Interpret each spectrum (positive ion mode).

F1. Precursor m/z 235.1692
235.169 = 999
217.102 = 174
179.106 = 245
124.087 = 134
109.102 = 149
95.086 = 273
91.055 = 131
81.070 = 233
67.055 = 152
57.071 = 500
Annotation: C15H23O2+; most likely C15H22O2 as [M+H]+. No structure assigned. Confidence 0.92. RT 3.2 min.
Ranked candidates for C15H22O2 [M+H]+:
- 3,5-Ditert-butyl-4-hydroxybenzaldehyde, CC(C)(C)c1cc(C=O)cc(C(C)(C)C)c1O (0.11)
- 3,5-Di-tert-butylsalicylaldehyde, CC(C)(C)c1cc(C=O)c(O)c(C(C)(C)C)c1 (0.11)
- 3,5-Di-tert-butylbenzoic acid, CC(C)(C)c1cc(C(=O)O)cc(C(C)(C)C)c1 (0.04)
- not listed (0.74)
Annotated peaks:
- 235.169 C15H23O2+ (precursor)
- 179.106 C11H15O2+ loss of C4H8
- 109.102 C8H13+
- 95.086 C7H11+
- 91.055 C7H7+
- 81.070 C6H9+
- 67.055 C5H7+
- 57.071 C4H9+

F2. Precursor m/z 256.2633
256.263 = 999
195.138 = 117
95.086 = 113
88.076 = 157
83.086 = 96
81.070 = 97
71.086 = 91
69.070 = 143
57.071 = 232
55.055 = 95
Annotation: The ion is C16H34NO+. Confidence 1.00. RT 3.1 min.
Annotated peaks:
- 256.263 C16H34NO+ (precursor)
- 95.086 C7H11+
- 88.076 C4H10NO+
- 83.086 C6H11+
- 81.070 C6H9+
- 71.086 C5H11+
- 69.070 C5H9+
- 57.071 C4H9+
- 55.055 C4H7+

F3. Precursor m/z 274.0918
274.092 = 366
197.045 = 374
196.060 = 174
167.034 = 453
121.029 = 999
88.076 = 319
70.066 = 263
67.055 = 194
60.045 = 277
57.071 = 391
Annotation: The ion is C11H16NO7+. Confidence 0.99. RT 3.2 min.
Ranked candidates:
- 5-N-Acetyl-2-deoxy-2,3-didehydro-neuraminic acid, CC(=O)NC1C(O)C=C(C(=O)O)OC1C(O)C(O)CO as [M+H-H2O]+ (0.30)
- CC1=NC2C(C=C(C(=O)O)OC2C(O)C(O)CO)O1 as [M+H]+ (0.07)
- CC(=O)NC1C(O)C=C(C(=O)O)OC1C(O)C=CO as [M+H]+ (in silico) (0.04)
- not listed (0.59)
Annotated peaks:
- 274.092 C11H16NO7+ (precursor)
- 197.045 C9H9O5+ loss of C2H7NO2
- 196.060 C9H10NO4+ loss of C2H6O3
- 167.034 C8H7O4+
- 121.029 C7H5O2+
- 88.076 C4H10NO+
- 70.066 C4H8N+
- 67.055 C5H7+
- 60.045 C2H6NO+
- 57.071 C4H9+

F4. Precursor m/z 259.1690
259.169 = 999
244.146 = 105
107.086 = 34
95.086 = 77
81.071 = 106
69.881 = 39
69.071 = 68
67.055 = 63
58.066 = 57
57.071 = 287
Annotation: The ion is C17H23O2+. Confidence 1.00. RT 3.2 min.
Ranked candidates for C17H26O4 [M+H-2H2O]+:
- Embelin, CCCCCCCCCCCC1=C(O)C(=O)C=C(O)C1=O (0.12)
- not listed (0.88)
Annotated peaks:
- 259.169 C17H23O2+ (precursor)
- 244.146 C16H20O2+•
- 107.086 C8H11+
- 95.086 C7H11+
- 81.071 C6H9+
- 69.071 C5H9+
- 67.055 C5H7+
- 57.071 C4H9+

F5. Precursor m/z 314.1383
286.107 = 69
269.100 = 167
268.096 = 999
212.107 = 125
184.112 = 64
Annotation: The ion is C18H20NO4+. Likely class: Coumarins and derivatives. Confidence 1.00. RT 3.2 min.
Annotated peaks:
- 286.107 C16H16NO4+ loss of C2H4
- 268.096 C16H14NO3+ loss of C2H6O
- 212.107 C14H14NO+
- 184.112 C13H14N+

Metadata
Source: Mus musculus
Instrument: Q Exactive
Study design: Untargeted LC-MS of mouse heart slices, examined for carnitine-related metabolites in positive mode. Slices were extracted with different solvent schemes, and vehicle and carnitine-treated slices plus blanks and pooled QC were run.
Method: C8 column, positive mode, Q Exactive
Run type: standard
Title: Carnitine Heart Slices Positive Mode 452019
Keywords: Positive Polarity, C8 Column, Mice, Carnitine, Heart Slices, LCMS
